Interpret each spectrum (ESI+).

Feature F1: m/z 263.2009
81.070 (17) C6H9+, 93.070 (14) C7H9+, 95.086 (22) C7H11+, 107.086 (19) C8H11+, 109.101 (15) C8H13+, 121.101 (22), 123.081 (23), 135.117 (15) C10H15+, 137.096 (20) C9H13O+, 151.112 (20) C10H15O+, 165.128 (14) C11H17O+ (loss of C6H10O), 217.196 (25) C16H25+ (loss of CH2O2), 235.206 (57) C16H27O+ (loss of CO), 263.201 (100) precursor
Best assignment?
Ion formula C17H27O2+; adduct and structure open. Possibly formed in the source. tR 9.7 min.

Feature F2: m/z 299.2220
81.070 (5) C6H9+, 95.086 (6) C7H11+, 107.086 (5) C8H11+, 109.101 (5) C8H13+, 121.101 (7), 133.101 (4) C10H13+, 135.117 (6) C10H15+, 137.096 (5) C9H13O+, 147.117 (4) C11H15+, 151.112 (5) C10H15O+, 165.128 (5) C11H17O+, 217.195 (10) C16H25+ (loss of CH6O4), 235.206 (24) C16H27O+ (loss of CH2O2 + H2O), 263.201 (100) C17H27O2+ (loss of 2 H2O)
What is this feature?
Ion formula C17H31O4+; adduct and structure open. tR 9.8 min.

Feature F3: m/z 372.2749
95.086 (24) C7H11+, 99.081 (38) C6H11O+, 107.086 (21) C8H11+, 109.101 (35) C8H13+, 111.081 (23) C7H11O+, 113.060 (20) C6H9O2+, 121.101 (26), 123.081 (51), 123.117 (19) C9H15+, 135.117 (21) C10H15+, 291.232 (49) C19H31O2+ (loss of CH7NO3), 305.212 (44) C19H29O3+ (loss of CH9NO2), 319.228 (100) C20H31O3+ (loss of 2 H2O + NH3), 337.238 (56) C20H33O4+ (loss of H2O + NH3)
Annotation?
Ion C20H38NO5+, likely [M+NH4]+ of C20H34O5; structure open. tR 9.8 min.

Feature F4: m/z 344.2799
81.070 (35) C6H9+, 91.054 (100) C7H7+, 95.086 (44) C7H11+, 109.101 (43) C8H13+, 121.101 (30), 123.117 (42) C9H15+, 135.117 (35) C10H15+, 149.133 (35) C11H17+, 263.201 (95) C17H27O2+ (loss of C2H11NO2), 263.237 (51) C18H31O+ (loss of CH7NO3), 281.212 (59) C17H29O3+ (loss of C2H9NO), 291.232 (54) C19H31O2+ (loss of 2 H2O + NH3), 299.222 (36) C17H31O4+ (loss of C2H7N), 309.243 (66) C19H33O3+ (loss of H2O + NH3)
Identity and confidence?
Ion formula C19H38NO4+; adduct and structure open. tR 9.8 min.

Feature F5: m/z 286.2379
81.070 (8) C6H9+, 95.086 (13) C7H11+, 107.086 (5) C8H11+, 109.101 (10) C8H13+, 121.101 (9), 135.117 (10) C10H15+, 152.143 (6) C10H18N+, 191.180 (12) C14H23+ (loss of C2H9NO3), 208.206 (16) C14H26N+ (loss of C2H6O3), 209.190 (7) C14H25O+ (loss of C2H7NO2), 236.201 (11) C15H26NO+ (loss of CH6O2), 251.201 (17) C16H27O2+ (loss of H2O + NH3), 254.212 (100) C15H28NO2+ (loss of CH4O), 269.211 (6) C16H29O3+ (loss of NH3)
What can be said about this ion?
Ion formula C16H32NO3+; adduct and structure open. tR 9.8 min.

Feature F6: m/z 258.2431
76.076 (100) C3H10NO+, 95.086 (7) C7H11+, 240.232 (28) C15H30NO+ (loss of H2O), 241.217 (7) C15H29O2+ (loss of NH3), 258.244 (25) precursor
Annotation?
Lauric isopropanolamide, C15H31NO2, [M+H]+, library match (level 2). SMILES CCCCCCCCCCCC(=O)NCC(C)O Chain, branch and double-bond positions are not determined. tR 9.9 min.

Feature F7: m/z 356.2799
95.086 (31) C7H11+, 107.086 (20) C8H11+, 109.101 (59) C8H13+, 121.101 (23), 123.117 (17) C9H15+, 133.101 (16) C10H13+, 135.117 (19) C10H15+, 217.195 (32), 275.237 (27) C19H31O+ (loss of CH7NO3), 279.232 (28) C18H31O2+ (loss of C2H7NO2), 293.248 (27) C19H33O2+ (loss of CH5NO2), 303.231 (19), 321.243 (100) C20H33O3+ (loss of H2O + NH3), 339.254 (31) C20H35O4+ (loss of NH3)
Annotation?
Ion C20H38NO4+, likely [M+NH4]+ of C20H34O4; structure open. tR 9.9 min.

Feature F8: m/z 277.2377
85.101 (22) C6H13+, 89.060 (100), 133.086 (21), 151.097 (29) C6H15O4+
What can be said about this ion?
Ion formula C15H33O4+; adduct and structure open. Class: Organooxygen compounds. tR 9.9 min.

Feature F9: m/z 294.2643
85.101 (21) C6H13+, 89.060 (100), 107.070 (5) C4H11O3+, 133.086 (33), 151.097 (68) C6H15O4+, 277.238 (31) C15H33O4+ (loss of NH3)
Annotation?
Ion C15H36NO4+, likely [M+NH4]+ of C15H32O4; structure open. Class: Organooxygen compounds. tR 9.9 min.
Structure candidates for C15H32O4 [M+NH4]+, most likely first: 2-[2-(2-nonoxyethoxy)ethoxy]ethanol, CCCCCCCCCOCCOCCOCCO 45% | 2-[2-[2-(7-methyloctoxy)ethoxy]ethoxy]ethanol, CC(C)CCCCCCOCCOCCOCCO 4% | something else 51%

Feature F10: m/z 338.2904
85.101 (17) C6H13+, 89.060 (100), 107.070 (6) C4H11O3+, 133.086 (45), 151.097 (6) C6H15O4+, 177.112 (11), 195.123 (42) C8H19O5+, 215.201 (5), 321.264 (47) C17H37O5+ (loss of NH3)
What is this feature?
Ion C17H40NO5+, likely [M+NH4]+ of C17H36O5; structure open. Class: Organooxygen compounds. tR 9.9 min.
Structure candidates for C17H36O5 [M+NH4]+, most likely first: 2-[2-[2-(2-nonoxyethoxy)ethoxy]ethoxy]ethanol, CCCCCCCCCOCCOCCOCCOCCO 34% | 2-[2-[2-[2-(7-methyloctoxy)ethoxy]ethoxy]ethoxy]ethanol, CC(C)CCCCCCOCCOCCOCCOCCO 6% | something else 60%

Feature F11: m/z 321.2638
85.101 (17) C6H13+, 89.060 (100), 107.070 (5) C4H11O3+, 123.080 (5), 133.086 (37), 151.097 (6) C6H15O4+, 177.113 (6), 195.123 (27) C8H19O5+, 321.266 (7) precursor
Annotation?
Ion C17H37O5+, likely [M+H]+ of C17H36O5; structure open. Class: Organooxygen compounds. tR 9.9 min.
Structure candidates for C17H36O5 [M+H]+, most likely first: 2-[2-[2-(2-nonoxyethoxy)ethoxy]ethoxy]ethanol, CCCCCCCCCOCCOCCOCCOCCO 49% | 2-[2-[2-[2-(7-methyloctoxy)ethoxy]ethoxy]ethoxy]ethanol, CC(C)CCCCCCOCCOCCOCCOCCO 4% | 2-[2-[2-[2-(2-methyloctoxy)ethoxy]ethoxy]ethoxy]ethanol, CCCCCCC(C)COCCOCCOCCOCCO 4% | 2-[2-[2-[2-(3-methyloctoxy)ethoxy]ethoxy]ethoxy]ethanol, CCCCCC(C)CCOCCOCCOCCOCCO 4% | 2-[2-[2-[2-(6-methyloctoxy)ethoxy]ethoxy]ethoxy]ethanol, CCC(C)CCCCCOCCOCCOCCOCCO 3% | something else 36%

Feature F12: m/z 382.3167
85.101 (16) C6H13+, 89.060 (100) C4H9O2+, 95.086 (12) C7H11+, 107.086 (7) C8H11+, 109.101 (7) C8H13+, 121.101 (12), 123.081 (12), 133.086 (58) C6H13O3+, 177.112 (10) C8H17O4+, 195.123 (7) C8H19O5+, 239.149 (36) C10H23O6+, 319.225 (6), 347.222 (10), 365.291 (30) C19H41O6+ (loss of NH3)
Which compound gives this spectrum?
Ion C19H44NO6+, likely [M+NH4]+ of C19H40O6; structure open. Class: Organooxygen compounds. tR 9.9 min.
Structure candidates for C19H40O6 [M+NH4]+, most likely first: 3,6,9,12,15-Pentaoxatetracosan-1-ol, CCCCCCCCCOCCOCCOCCOCCOCCO 30% | CC(C)CCCCCCOCCOCCOCCOCCOCCO 5% | CCCCCC(C)CCOCCOCCOCCOCCOCCO 3% | something else 62%

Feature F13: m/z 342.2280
149.096 (33) C10H13O+, 229.159 (45) C16H21O+, 247.169 (30) C16H23O2+ (loss of C2H9NO3), 251.143 (41), 275.164 (91) C17H23O3+ (loss of CH9NO2), 279.139 (53), 279.196 (100) C17H27O3+ (loss of CH5NO2), 289.217 (43), 293.175 (60) C17H25O4+ (loss of CH7NO), 297.299 (38), 307.227 (67), 311.186 (23) C17H27O5+ (loss of CH5N), 325.201 (49) C18H29O5+ (loss of NH3), 325.238 (25)
Best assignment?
Ion C18H32NO5+, likely [M+NH4]+ of C18H28O5; structure open. tR 9.9 min.

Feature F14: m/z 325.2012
111.044 (5) C6H7O2+, 153.055 (8) C8H9O3+, 181.050 (5) C9H9O4+, 191.107 (5) C12H15O2+, 209.117 (100) C12H17O3+, 237.112 (87) C13H17O4+ (loss of C5H12O), 269.138 (17) C14H21O5+ (loss of C4H8), 293.175 (8) C17H25O4+ (loss of CH4O), 325.201 (4) precursor
Best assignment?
Tentative composition C18H29O5+. tR 10.0 min.

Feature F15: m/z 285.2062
81.070 (6) C6H9+, 95.086 (8) C7H11+, 109.101 (6) C8H13+, 119.086 (8) C9H11+, 123.080 (7), 133.101 (18) C10H13+, 189.164 (32) C14H21+ (loss of C2H8O4), 207.174 (13) C14H23O+ (loss of C2H6O3), 217.159 (12) C15H21O+ (loss of CH8O3), 235.170 (100) C15H23O2+ (loss of CH6O2), 239.201 (14) C15H27O2+ (loss of CH2O2), 253.180 (25) C15H25O3+ (loss of CH4O), 267.196 (11) C16H27O3+ (loss of H2O), 271.190 (9) C15H27O4+ (loss of CH2)
Best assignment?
Ion C16H29O4+, likely [M+H]+ of C16H28O4; structure open. tR 10.0 min.

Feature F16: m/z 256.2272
81.070 (73) C6H9+, 83.086 (51) C6H11+, 95.086 (100) C7H11+, 97.101 (77) C7H13+, 109.101 (48) C8H13+, 111.117 (34) C8H15+, 121.101 (49), 123.117 (32) C9H15+, 133.101 (27) C10H13+, 139.112 (24) C9H15O+, 147.117 (29), 203.180 (79) C15H23+ (loss of 2 H2O + NH3), 221.190 (49) C15H25O+ (loss of H2O + NH3), 256.228 (43) precursor
Identity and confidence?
Ion formula C15H30NO2+; adduct and structure open. tR 10.0 min.

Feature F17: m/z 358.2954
81.070 (30) C6H9+, 88.076 (28), 95.086 (35) C7H11+, 109.101 (40) C8H13+, 121.101 (26), 123.081 (41), 123.117 (30) C9H15+, 215.128 (69) C11H19O4+, 263.201 (30) C17H27O2+ (loss of C3H13NO2), 277.216 (100) C18H29O2+ (loss of C2H11NO2), 298.311 (25), 305.248 (48) C20H33O2+ (loss of 2 H2O + NH3), 313.237 (26) C18H33O4+ (loss of C2H7N), 323.257 (43)
Best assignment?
Ion formula C20H40NO4+; adduct and structure open. tR 10.0 min.

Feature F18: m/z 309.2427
81.070 (58) C6H9+, 83.086 (64) C6H11+, 89.060 (43), 95.086 (82) C7H11+, 97.101 (74) C7H13+, 109.101 (100) C8H13+, 121.101 (53), 123.081 (45), 137.096 (55) C9H13O+, 151.097 (44), 155.107 (54) C9H15O2+, 193.122 (39) C12H17O2+, 291.232 (93) C19H31O2+ (loss of H2O), 309.243 (70) precursor
What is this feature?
Ion formula C19H33O3+; adduct and structure open. tR 10.1 min.

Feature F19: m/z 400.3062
81.070 (7) C6H9+, 95.086 (12) C7H11+, 107.086 (8) C8H11+, 109.101 (27) C8H13+, 121.101 (9), 123.117 (11) C9H15+, 137.096 (8) C9H13O+, 149.133 (11) C11H17+, 283.263 (100) C18H35O2+, 297.299 (16), 319.263 (17) C21H35O2+ (loss of CH7NO3), 337.274 (20) C21H37O3+ (loss of CH5NO2), 347.258 (14) C22H35O3+ (loss of 2 H2O + NH3), 365.270 (8) C22H37O4+ (loss of H2O + NH3)
What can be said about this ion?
Ion formula C22H42NO5+; adduct and structure open. tR 10.1 min.

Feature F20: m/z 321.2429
93.070 (25) C7H9+, 95.086 (35) C7H11+, 107.086 (55) C8H11+, 109.101 (62) C8H13+, 121.101 (50), 123.117 (43) C9H15+, 135.117 (26) C10H15+, 147.117 (24) C11H15+, 149.133 (100) C11H17+, 175.148 (32) C13H19+, 257.227 (28) C19H29+ (loss of CH2O2 + H2O), 285.221 (46) C20H29O+ (loss of 2 H2O), 303.232 (83) C20H31O2+ (loss of H2O), 321.242 (36) precursor
Annotation?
Ion formula C20H33O3+; adduct and structure open. Class: Prenol lipids. tR 10.1 min.

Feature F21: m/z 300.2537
81.070 (14) C6H9+, 83.086 (12) C6H11+, 89.060 (13), 95.086 (17) C7H11+, 109.101 (13) C8H13+, 121.101 (12), 123.117 (14) C9H15+, 135.117 (15) C10H15+, 163.149 (12) C12H19+, 219.211 (15) C16H27+ (loss of CH7NO3), 247.206 (18) C17H27O+ (loss of 2 H2O + NH3), 265.217 (100) C17H29O2+ (loss of H2O + NH3), 282.280 (35), 283.227 (34) C17H31O3+ (loss of NH3)
Which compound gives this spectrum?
Ion C17H34NO3+, likely [M+NH4]+ of C17H30O3; structure open. tR 10.1 min.

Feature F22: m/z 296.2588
81.070 (39) C6H9+, 83.086 (22) C6H11+, 93.070 (29) C7H9+, 95.086 (50) C7H11+, 107.085 (26) C8H11+, 109.101 (34) C8H13+, 121.101 (34), 123.117 (22) C9H15+, 135.117 (27) C10H15+, 153.128 (50) C10H17O+, 243.211 (20) C18H27+ (loss of 2 H2O + NH3), 261.221 (36) C18H29O+ (loss of H2O + NH3), 279.232 (100) C18H31O2+ (loss of NH3), 296.259 (31) precursor
Best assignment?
Ion formula C18H34NO2+; adduct and structure open. tR 10.2 min.

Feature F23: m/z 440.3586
85.101 (22) C6H13+, 89.060 (100) C4H9O2+, 95.086 (9) C7H11+, 109.101 (8) C8H13+, 121.101 (9), 123.080 (11), 133.086 (49) C6H13O3+, 149.024 (10), 177.112 (15) C8H17O4+, 210.186 (10) C13H24NO+, 283.175 (21) C12H27O7+, 283.263 (13), 340.322 (15) C21H42NO2+, 423.331 (19) C22H47O7+ (loss of NH3)
Identity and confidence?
Ion C22H50NO7+, likely [M+NH4]+ of C22H46O7; structure open. Class: Organooxygen compounds. tR 10.2 min.
Structure candidates for C22H46O7 [M+NH4]+, most likely first: CCCCCCCCCCOCCOCCOCCOCCOCCOCCO 44% | CC(C)CCCCCCCOCCOCCOCCOCCOCCOCCO 5% | something else 51%

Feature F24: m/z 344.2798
81.070 (60) C6H9+, 95.086 (71) C7H11+, 109.101 (55) C8H13+, 121.101 (54), 123.117 (59) C9H15+, 135.117 (84) C10H15+, 149.133 (57) C11H17+, 231.211 (67) C17H27+, 249.185 (98) C16H25O2+ (loss of C3H13NO2), 249.222 (52) C17H29O+ (loss of C2H9NO3), 263.237 (36) C18H31O+ (loss of CH7NO3), 291.232 (100) C19H31O2+ (loss of 2 H2O + NH3), 295.227 (59) C18H31O3+ (loss of CH7NO), 309.243 (52) C19H33O3+ (loss of H2O + NH3)
What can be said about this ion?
Ion formula C19H38NO4+; adduct and structure open. tR 10.2 min.

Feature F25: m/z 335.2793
83.086 (5) C6H11+, 85.101 (21) C6H13+, 89.060 (100), 107.070 (5) C4H11O3+, 121.101 (4), 123.080 (8), 133.086 (38), 151.097 (5) C6H15O4+, 177.112 (5), 195.123 (26) C8H19O5+, 221.118 (5)
Which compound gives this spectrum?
Ion C18H39O5+, likely [M+H]+ of C18H38O5; structure open. Class: Organooxygen compounds. tR 10.2 min.
Structure candidates for C18H38O5 [M+H]+, most likely first: 2-[2-[2-(2-decoxyethoxy)ethoxy]ethoxy]ethanol, CCCCCCCCCCOCCOCCOCCOCCO 30% | 2-[2-[2-[2-(3-methylnonoxy)ethoxy]ethoxy]ethoxy]ethanol, CCCCCCC(C)CCOCCOCCOCCOCCO 7% | 2-[2-[2-[2-(8-methylnonoxy)ethoxy]ethoxy]ethoxy]ethanol, CC(C)CCCCCCCOCCOCCOCCOCCO 6% | 2-[2-[2-[2-(7-methylnonoxy)ethoxy]ethoxy]ethoxy]ethanol, CCC(C)CCCCCCOCCOCCOCCOCCO 3% | something else 54%

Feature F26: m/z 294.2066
161.096 (32) C11H13O+, 165.055 (17) C9H9O3+, 175.112 (8) C12H15O+, 179.107 (7) C11H15O2+, 203.107 (41), 221.117 (100) C13H17O3+ (loss of C4H11N)
Annotation?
Ion formula C17H28NO3+; adduct and structure open. Class: Benzene and substituted derivatives. tR 10.3 min.

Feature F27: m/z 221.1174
137.060 (16) C8H9O2+ (loss of C5H8O), 161.096 (65) C11H13O+ (loss of C2H4O2), 165.055 (100) C9H9O3+ (loss of C4H8), 175.112 (16) C12H15O+ (loss of CH2O2), 179.107 (75) C11H15O2+ (loss of C2H2O), 193.122 (7) C12H17O2+ (loss of CO), 203.107 (14) C13H15O2+ (loss of H2O), 221.117 (96) precursor
Which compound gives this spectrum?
Ion formula C13H17O3+; adduct and structure open. tR 10.3 min.

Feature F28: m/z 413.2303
83.086 (25) C6H11+, 95.086 (7) C7H11+, 98.984 (18) H4O4P+, 101.096 (16) C6H13O+, 107.086 (7) C8H11+, 109.101 (8) C8H13+, 125.000 (10) C2H6O4P+, 138.979 (35) C2H4O5P+, 156.990 (100) C2H6O6P+, 183.006 (10) C4H8O6P+, 213.052 (52) C6H14O6P+, 239.068 (7) C8H16O6P+, 257.078 (8), 313.141 (34) C12H26O7P+
Identity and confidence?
Ion C18H38O8P+, likely [M+H]+ of C18H37O8P; structure open. tR 10.3 min.
Structure candidates for C18H37O8P [M+H]+, most likely first: CCCCOCCOP(=O)(OCCOCCCC)OCC(=O)OCCCC (in silico) 17% | something else 83%

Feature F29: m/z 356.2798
89.060 (22), 93.070 (7) C7H9+, 121.065 (58) C8H9O+, 133.086 (17), 139.075 (6) C8H11O2+, 165.091 (48) C10H13O2+, 227.128 (100) C12H19O4+
Best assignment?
Ion formula C20H38NO4+; adduct and structure open. tR 10.3 min.

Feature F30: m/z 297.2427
81.070 (26) C6H9+, 85.065 (15) C5H9O+, 95.086 (100) C7H11+, 107.086 (6) C8H11+, 109.101 (10) C8H13+, 121.101 (8), 151.148 (55) C11H19+, 177.164 (13) C13H21+, 195.175 (7) C13H23O+, 233.227 (9) C17H29+ (loss of CH2O2 + H2O), 251.237 (40) C17H31O+ (loss of CH2O2), 261.221 (14) C18H29O+ (loss of 2 H2O), 279.232 (26) C18H31O2+ (loss of H2O), 297.244 (8) precursor
Which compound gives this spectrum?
Ion formula C18H33O3+; adduct and structure open. tR 10.4 min.

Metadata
Source given for the study: Ocean Environmental Samples
Instrument: Q Exactive
Study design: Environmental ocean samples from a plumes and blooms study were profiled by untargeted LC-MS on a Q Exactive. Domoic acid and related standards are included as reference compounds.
Method: Q Exactive LC-MS
Data set: 220420 PlumesBlooms EnvMetabOrbi
Repository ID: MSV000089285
